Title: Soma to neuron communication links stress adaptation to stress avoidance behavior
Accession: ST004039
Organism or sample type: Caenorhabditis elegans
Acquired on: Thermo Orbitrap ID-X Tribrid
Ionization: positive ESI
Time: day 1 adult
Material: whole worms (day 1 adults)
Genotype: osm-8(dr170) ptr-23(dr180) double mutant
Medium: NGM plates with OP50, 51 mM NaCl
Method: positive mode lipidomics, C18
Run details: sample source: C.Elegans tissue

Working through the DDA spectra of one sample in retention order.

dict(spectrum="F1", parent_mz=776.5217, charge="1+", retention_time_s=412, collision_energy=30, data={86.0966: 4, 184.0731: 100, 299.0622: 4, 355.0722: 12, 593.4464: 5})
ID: [M+H]+ of PC 36:7, C44H74NO8P. (p = 0.95).
Peak assignments: 355.0722 = C19H16O5P+; 184.0731 = C5H15NO4P+; 86.0966 = C5H12N+

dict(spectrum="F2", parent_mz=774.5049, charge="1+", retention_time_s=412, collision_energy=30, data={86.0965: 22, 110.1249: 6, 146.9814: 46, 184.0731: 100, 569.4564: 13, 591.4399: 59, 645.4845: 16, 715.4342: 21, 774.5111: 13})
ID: Composition C42H74NNaO8P+; not identified further. (p = 0.96).
Peak assignments: 774.5111 = precursor; 591.4399 = C39H59O4+; 569.4564 = C37H61O4+; 146.9814 = C2H5NaO4P+; 86.0965 = C5H12N+

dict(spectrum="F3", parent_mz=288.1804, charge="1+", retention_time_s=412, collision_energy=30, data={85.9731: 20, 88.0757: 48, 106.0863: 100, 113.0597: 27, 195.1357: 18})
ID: Composition C14H26NO5+; not identified further. (p = 0.93).
Peak assignments: 113.0597 = C6H9O2+; 106.0863 = C4H12NO2+; 88.0757 = C4H10NO+
Ranked candidates for C14H25NO5 [M+H]+: CC(C)(C)OC(=O)N(CCCC=O)C(=O)OC(C)(C)C: 0.15; none of these: 0.85

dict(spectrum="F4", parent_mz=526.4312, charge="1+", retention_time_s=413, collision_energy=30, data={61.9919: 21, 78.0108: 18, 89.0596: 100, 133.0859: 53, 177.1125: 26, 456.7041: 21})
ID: Likely formula C27H56O8 ([M+NH4]+, ion C27H60NO8+). (p = 0.92).
Ranked candidates for C27H56O8 [M+NH4]+: CCCCCCCCCCCCCOCCOCCOCCOCCOCCOCCOCCO: 0.19; CCCCCCCCCCCC(C)OCCOCCOCCOCCOCCOCCOCCO (in silico): 0.10; none of these: 0.71

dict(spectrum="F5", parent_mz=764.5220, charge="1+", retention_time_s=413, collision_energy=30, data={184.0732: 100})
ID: Tentative composition C43H75NO8P+.
Peak assignments: 184.0732 = C5H15NO4P+
